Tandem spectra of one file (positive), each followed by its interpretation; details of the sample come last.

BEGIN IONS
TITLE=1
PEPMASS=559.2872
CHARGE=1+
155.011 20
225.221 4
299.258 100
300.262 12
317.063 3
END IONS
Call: C24H48O12P+; most likely C24H47O12P as [M+H]+. No structure assigned. Class: Glycerophospholipids. tR 7.0 min.
Peak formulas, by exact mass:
155.011 C3H8O5P+
299.258 C18H35O3+

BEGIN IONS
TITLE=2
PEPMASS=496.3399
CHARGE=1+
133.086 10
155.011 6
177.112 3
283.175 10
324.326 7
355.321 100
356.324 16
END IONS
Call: Level 3: LPE 19:0 | C24H50NO7P | [M+H]+. The spectrum gives chain length, not branching or attachment site. tR 7.8 min.
Peak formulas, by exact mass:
155.011 C3H8O5P+
324.326 C21H42NO+
355.321 C22H43O3+

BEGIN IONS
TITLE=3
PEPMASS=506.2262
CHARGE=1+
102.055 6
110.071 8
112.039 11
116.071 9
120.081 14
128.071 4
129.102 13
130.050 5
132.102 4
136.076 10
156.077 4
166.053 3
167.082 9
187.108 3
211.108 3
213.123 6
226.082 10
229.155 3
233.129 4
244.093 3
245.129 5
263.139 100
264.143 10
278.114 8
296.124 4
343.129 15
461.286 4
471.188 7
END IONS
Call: C23H32N5O8+; most likely C23H31N5O8 as [M+H]+. No structure assigned. tR 2.8 min.
Peak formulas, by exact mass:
102.055 C4H8NO2+
110.071 C5H8N3+
112.039 C5H6NO2+
116.071 C5H10NO2+
129.102 C6H13N2O+
130.050 C5H8NO3+
136.076 C8H10NO+
156.077 C6H10N3O2+
167.082 C8H11N2O2+
213.123 C10H17N2O3+
226.082 C9H12N3O4+
245.129 C14H17N2O2+
263.139 C14H19N2O3+
278.114 C13H16N3O4+
343.129 C18H19N2O5+
471.188 C23H27N4O7+ (loss of H2O + NH3)
Candidates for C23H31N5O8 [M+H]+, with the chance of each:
CC(=O)NC(CO)C(=O)NC(CC(N)=O)C(=O)N1CCCC1C(=O)NC(Cc1ccccc1)C(=O)O (in silico) 0.16
something else 0.84

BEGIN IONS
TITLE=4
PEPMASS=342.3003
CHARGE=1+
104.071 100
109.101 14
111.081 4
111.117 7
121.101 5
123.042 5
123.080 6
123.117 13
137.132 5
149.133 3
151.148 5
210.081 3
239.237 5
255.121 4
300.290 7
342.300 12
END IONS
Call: Ion formula C20H40NO3+; adduct and structure open. tR 8.0 min.
Peak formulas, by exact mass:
104.071 C4H10NO2+
109.101 C8H13+
111.081 C7H11O+
111.117 C8H15+
121.101 C9H13+
123.080 C8H11O+
123.117 C9H15+
137.132 C10H17+
151.148 C11H19+
239.237 C16H31O+
300.290 C18H38NO2+ (loss of C2H2O)
342.300 C20H40NO3+ (precursor)

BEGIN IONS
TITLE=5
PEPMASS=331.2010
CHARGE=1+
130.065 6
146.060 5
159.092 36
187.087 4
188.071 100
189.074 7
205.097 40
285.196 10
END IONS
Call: Putatively Trp-C8:0 (C19H26N2O3, [M+H]+): c12ccccc1c(CC(NC(=O)CCCCCCC)C(=O)O)c[nH]2 A positional isomer or stereoisomer could give the same spectrum. tR 6.2 min.
Peak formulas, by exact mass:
130.065 C9H8N+ indolylmethyl (quinolinium)
146.060 C9H8NO+
159.092 C10H11N2+ tryptophan immonium
187.087 C11H11N2O+
188.071 C11H10NO2+ (piece *C(Cc1c[nH]c2ccccc12)C(=O)O)
205.097 C11H13N2O2+ (piece *NC(Cc1c[nH]c2ccccc12)C(=O)O)
285.196 C18H25N2O+ (loss of CH2O2)

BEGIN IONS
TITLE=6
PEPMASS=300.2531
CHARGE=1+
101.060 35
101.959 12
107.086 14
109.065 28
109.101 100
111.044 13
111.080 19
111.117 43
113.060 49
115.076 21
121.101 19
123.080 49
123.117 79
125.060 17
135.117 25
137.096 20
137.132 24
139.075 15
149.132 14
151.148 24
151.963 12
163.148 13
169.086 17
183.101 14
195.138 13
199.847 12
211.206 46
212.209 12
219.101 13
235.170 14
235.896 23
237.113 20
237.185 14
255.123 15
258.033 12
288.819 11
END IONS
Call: Ion formula C17H34NO3+; adduct and structure open. tR 7.7 min.
Peak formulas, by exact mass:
101.060 C5H9O2+
107.086 C8H11+
109.065 C7H9O+
109.101 C8H13+
111.044 C6H7O2+
111.080 C7H11O+
111.117 C8H15+
113.060 C6H9O2+
115.076 C6H11O2+
121.101 C9H13+
123.080 C8H11O+
123.117 C9H15+
125.060 C7H9O2+
135.117 C10H15+
137.096 C9H13O+
137.132 C10H17+
139.075 C8H11O2+
149.132 C11H17+
151.148 C11H19+
163.148 C12H19+
211.206 C14H27O+ (loss of C3H7NO2)
237.185 C15H25O2+ (loss of C2H9NO)

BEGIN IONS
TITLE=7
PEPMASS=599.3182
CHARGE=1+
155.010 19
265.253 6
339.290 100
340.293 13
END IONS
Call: C27H52O12P+; most likely C27H51O12P as [M+H]+. No structure assigned. Class: Glycerophospholipids. tR 7.5 min.
Peak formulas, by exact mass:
155.010 C3H8O5P+
265.253 C18H33O+
339.290 C21H39O3+

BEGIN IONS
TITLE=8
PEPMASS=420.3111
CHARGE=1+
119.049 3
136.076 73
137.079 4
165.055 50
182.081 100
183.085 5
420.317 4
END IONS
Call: [M+H]+ of Tyr-C16:0 (C25H41NO4); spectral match. CCCCCCCCCCCCCCCC(=O)NC(Cc1ccc(O)cc1)C(=O)O Chain, branch and double-bond positions are not determined. Compound class: Organic acids and derivatives / Carboxylic acids and derivatives. tR 8.0 min.
Peak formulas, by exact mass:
119.049 C8H7O+
136.076 C8H10NO+
165.055 C9H9O3+
182.081 C9H12NO3+

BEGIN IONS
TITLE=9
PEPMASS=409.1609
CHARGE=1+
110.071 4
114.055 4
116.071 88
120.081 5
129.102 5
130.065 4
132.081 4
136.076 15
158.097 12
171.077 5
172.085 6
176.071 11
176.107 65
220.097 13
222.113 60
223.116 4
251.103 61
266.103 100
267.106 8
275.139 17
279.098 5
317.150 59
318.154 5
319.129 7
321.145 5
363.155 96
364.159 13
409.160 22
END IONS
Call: C19H25N2O8+; most likely C19H24N2O8 as [M+H]+. No structure assigned. Class: Carboxylic acids and derivatives. tR 2.5 min.
Peak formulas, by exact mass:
116.071 C5H10NO2+
129.102 C6H13N2O+
130.065 C9H8N+
132.081 C9H10N+
136.076 C8H10NO+
158.097 C11H12N+
171.077 C7H11N2O3+
176.071 C10H10NO2+
176.107 C11H14NO+
220.097 C12H14NO3+
222.113 C12H16NO3+
251.103 C12H15N2O4+
266.103 C13H16NO5+
275.139 C15H19N2O3+
279.098 C13H15N2O5+
317.150 C17H21N2O4+ (loss of C2H4O4)
319.129 C16H19N2O5+ (loss of C3H6O3)
321.145 C16H21N2O5+ (loss of C3H4O3)
363.155 C18H23N2O6+ (loss of CH2O2)
409.160 C19H25N2O8+ (precursor)

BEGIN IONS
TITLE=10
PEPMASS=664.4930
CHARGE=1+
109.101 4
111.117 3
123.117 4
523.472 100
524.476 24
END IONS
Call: phosphatidylethanolamine; PE 30:0; C35H70NO8P; [M+H]+. tR 8.0 min.
Peak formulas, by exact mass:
109.101 C8H13+
523.472 C33H63O4+

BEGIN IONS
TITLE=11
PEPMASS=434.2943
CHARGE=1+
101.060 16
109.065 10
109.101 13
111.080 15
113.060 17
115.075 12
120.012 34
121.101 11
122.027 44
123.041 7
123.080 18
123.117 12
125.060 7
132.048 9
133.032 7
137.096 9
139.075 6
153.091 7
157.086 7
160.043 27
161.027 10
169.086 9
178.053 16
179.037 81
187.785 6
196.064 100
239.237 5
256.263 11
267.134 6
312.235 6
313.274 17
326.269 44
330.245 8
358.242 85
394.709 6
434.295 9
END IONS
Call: C22H44NO5S+; most likely C22H43NO5S as [M+H]+. No structure assigned. Class: Carboxylic acids and derivatives. tR 7.7 min.
Peak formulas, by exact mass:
101.060 C5H9O2+
109.065 C7H9O+
109.101 C8H13+
111.080 C7H11O+
113.060 C6H9O2+
115.075 C6H11O2+
120.012 C3H6NO2S+
121.101 C9H13+
122.027 C3H8NO2S+
123.080 C8H11O+
123.117 C9H15+
125.060 C7H9O2+
132.048 C5H10NOS+
133.032 C5H9O2S+
137.096 C9H13O+
139.075 C8H11O2+
153.091 C9H13O2+
157.086 C8H13O3+
160.043 C6H10NO2S+
161.027 C6H9O3S+
169.086 C9H13O3+
178.053 C6H12NO3S+
179.037 C6H11O4S+
196.064 C6H14NO4S+
239.237 C16H31O+
256.263 C16H34NO+
312.235 C18H34NOS+
313.274 C19H37O3+
326.269 C19H36NO3+
330.245 C18H36NO2S+
358.242 C19H36NO3S+ (loss of C3H8O2)
434.295 C22H44NO5S+ (precursor)
Candidates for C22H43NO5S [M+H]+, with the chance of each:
CCCCCCCCCCCCCCCC(=O)NC(CSCC(O)CO)C(=O)O 0.50
CCCCCCCCCCCCCCCC(=O)NC(CSC(CO)CO)C(=O)O 0.09
something else 0.41

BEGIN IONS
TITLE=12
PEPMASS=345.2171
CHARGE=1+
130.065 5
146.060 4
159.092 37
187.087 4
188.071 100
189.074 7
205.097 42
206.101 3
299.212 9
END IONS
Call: C20H29N2O3+; most likely C20H28N2O3 as [M+H]+. No structure assigned. Class: Carboxylic acids and derivatives. tR 6.7 min.
Peak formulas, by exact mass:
130.065 C9H8N+
146.060 C9H8NO+
159.092 C10H11N2+
187.087 C11H11N2O+
188.071 C11H10NO2+
205.097 C11H13N2O2+
299.212 C19H27N2O+ (loss of CH2O2)
Candidates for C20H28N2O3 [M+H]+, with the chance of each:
3-(1H-indol-3-yl)-2-(nonanoylamino)propanoic acid, CCCCCCCCC(=O)NC(Cc1c[nH]c2ccccc12)C(=O)O (in silico) 0.08
CC(C)CCCCCC(=O)NC(Cc1c[nH]c2ccccc12)C(=O)O (in silico) 0.04
something else 0.88

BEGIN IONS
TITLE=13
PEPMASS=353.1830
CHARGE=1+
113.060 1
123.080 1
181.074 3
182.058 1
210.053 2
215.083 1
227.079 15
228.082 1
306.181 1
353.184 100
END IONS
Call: [M+Na]+ of C19H26N2O3: Trp-C8:0, CCCCCCCC(=O)NC(Cc1c[nH]c2ccccc12)C(=O)O, or an isomer much like it. Class: Carboxylic acids and derivatives. tR 6.2 min.
Peak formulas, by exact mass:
113.060 C6H9O2+
123.080 C8H11O+
181.074 C10H10N2Na+
182.058 C10H9NNaO+
210.053 C11H9NNaO2+
227.079 C11H12N2NaO2+
353.184 C19H26N2NaO3+ (precursor)
Candidates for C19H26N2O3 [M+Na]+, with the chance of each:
Trp-C8:0, CCCCCCCC(=O)NC(Cc1c[nH]c2ccccc12)C(=O)O 0.41
3-(1H-indol-3-yl)-2-(2-propylpentanoylamino)propanoic acid, CCCC(CCC)C(=O)NC(Cc1c[nH]c2ccccc12)C(=O)O 0.04
something else 0.55

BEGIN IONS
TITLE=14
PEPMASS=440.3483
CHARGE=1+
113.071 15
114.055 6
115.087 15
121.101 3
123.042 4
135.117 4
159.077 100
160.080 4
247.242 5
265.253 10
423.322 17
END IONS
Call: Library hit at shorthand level: FA 18:1 amide of citrulline | C24H45N3O4 | [M+H]+. Double-bond position and branching are not determined. Belongs to N-acyl amide. tR 7.7 min.
Peak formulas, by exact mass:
113.071 C5H9N2O+
114.055 C5H8NO2+
115.087 C5H11N2O+
121.101 C9H13+
135.117 C10H15+
159.077 C6H11N2O3+
247.242 C18H31+
265.253 C18H33O+
423.322 C24H43N2O4+ (loss of NH3)

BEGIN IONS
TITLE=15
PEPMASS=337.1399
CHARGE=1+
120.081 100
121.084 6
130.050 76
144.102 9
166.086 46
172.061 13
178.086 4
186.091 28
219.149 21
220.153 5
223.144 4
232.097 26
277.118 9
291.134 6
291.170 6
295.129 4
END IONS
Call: C16H21N2O6+; most likely C16H20N2O6 as [M+H]+. No structure assigned. Class: Carboxylic acids and derivatives. tR 2.6 min.
Peak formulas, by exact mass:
130.050 C5H8NO3+
144.102 C7H14NO2+
166.086 C9H12NO2+
172.061 C7H10NO4+
178.086 C10H12NO2+
186.091 C12H12NO+
219.149 C13H19N2O+
232.097 C13H14NO3+
277.118 C14H17N2O4+ (loss of C2H4O2)
291.134 C15H19N2O4+ (loss of CH2O2)
Candidates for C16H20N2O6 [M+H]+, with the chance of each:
CC(=O)NC(CCC(=O)NC(Cc1ccccc1)C(=O)O)C(=O)O (in silico) 0.19
something else 0.81

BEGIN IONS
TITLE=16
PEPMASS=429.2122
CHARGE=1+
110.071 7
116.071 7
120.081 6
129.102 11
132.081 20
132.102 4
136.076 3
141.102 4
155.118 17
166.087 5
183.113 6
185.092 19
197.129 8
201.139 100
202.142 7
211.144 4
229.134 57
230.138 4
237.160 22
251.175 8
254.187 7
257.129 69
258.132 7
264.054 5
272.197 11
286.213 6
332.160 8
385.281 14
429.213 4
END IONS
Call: C22H29N4O5+; most likely C22H28N4O5 as [M+H]+. No structure assigned. Class: Carboxylic acids and derivatives. tR 2.5 min.
Peak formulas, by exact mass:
110.071 C5H8N3+
116.071 C5H10NO2+
129.102 C6H13N2O+
132.081 C9H10N+
155.118 C8H15N2O+
166.087 C9H12NO2+
183.113 C9H15N2O2+
185.092 C8H13N2O3+
197.129 C10H17N2O2+
201.139 C13H17N2+
229.134 C14H17N2O+
237.160 C13H21N2O2+
251.175 C14H23N2O2+
254.187 C13H24N3O2+
257.129 C15H17N2O2+
332.160 C17H22N3O4+ (loss of C5H7NO)
429.213 C22H29N4O5+ (precursor)

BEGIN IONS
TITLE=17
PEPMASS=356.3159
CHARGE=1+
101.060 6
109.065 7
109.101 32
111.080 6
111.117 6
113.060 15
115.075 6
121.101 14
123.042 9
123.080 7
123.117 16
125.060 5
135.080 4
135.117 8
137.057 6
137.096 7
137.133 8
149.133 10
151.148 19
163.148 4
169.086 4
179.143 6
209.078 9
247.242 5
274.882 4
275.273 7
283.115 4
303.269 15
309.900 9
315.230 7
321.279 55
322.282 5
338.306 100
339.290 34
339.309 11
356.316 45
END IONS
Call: Ion formula C21H42NO3+; adduct and structure open. tR 7.9 min.
Peak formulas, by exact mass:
101.060 C5H9O2+
109.065 C7H9O+
109.101 C8H13+
111.080 C7H11O+
111.117 C8H15+
113.060 C6H9O2+
115.075 C6H11O2+
121.101 C9H13+
123.080 C8H11O+
123.117 C9H15+
125.060 C7H9O2+
135.117 C10H15+
137.096 C9H13O+
137.133 C10H17+
149.133 C11H17+
151.148 C11H19+
163.148 C12H19+
179.143 C12H19O+
247.242 C18H31+
275.273 C20H35+ (loss of CH7NO3)
303.269 C21H35O+ (loss of 2 H2O + NH3)
321.279 C21H37O2+ (loss of H2O + NH3)
338.306 C21H40NO2+ (loss of H2O)
339.290 C21H39O3+ (loss of NH3)
356.316 C21H42NO3+ (precursor)

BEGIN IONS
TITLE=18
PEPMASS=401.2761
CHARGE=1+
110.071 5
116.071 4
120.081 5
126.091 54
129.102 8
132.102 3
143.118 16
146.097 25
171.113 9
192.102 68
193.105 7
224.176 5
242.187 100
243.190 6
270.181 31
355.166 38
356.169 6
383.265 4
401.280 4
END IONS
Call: Ion formula probably C19H37N4O5+. tR 2.5 min.
Peak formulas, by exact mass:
110.071 C5H8N3+
116.071 C5H10NO2+
126.091 C7H12NO+
129.102 C6H13N2O+
143.118 C7H15N2O+
146.097 C10H12N+
171.113 C8H15N2O2+
192.102 C11H14NO2+
224.176 C12H22N3O+
242.187 C12H24N3O2+
270.181 C13H24N3O3+
383.265 C19H35N4O4+ (loss of H2O)
401.280 C19H37N4O5+ (precursor)
Candidates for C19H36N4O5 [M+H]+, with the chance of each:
CCC(C)C(NC(=O)C(NC(=O)C(C)NC(=O)C(N)C(C)C)C(C)C)C(=O)O 0.14
CCC(C)C(NC(=O)C(NC(=O)C(N)CCCCNC(C)=O)C(C)C)C(=O)O (in silico) 0.03
something else 0.83

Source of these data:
Organism: Rhodococcus sp. OK269
MS platform: Q Exactive
Strain: Rhodococcus sp. OK269
Extract: methanol-water (1:1)
Material: culture supernatant
Medium: R2A
Method: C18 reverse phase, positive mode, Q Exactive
Dataset: Populus trees 153 microbial isolates
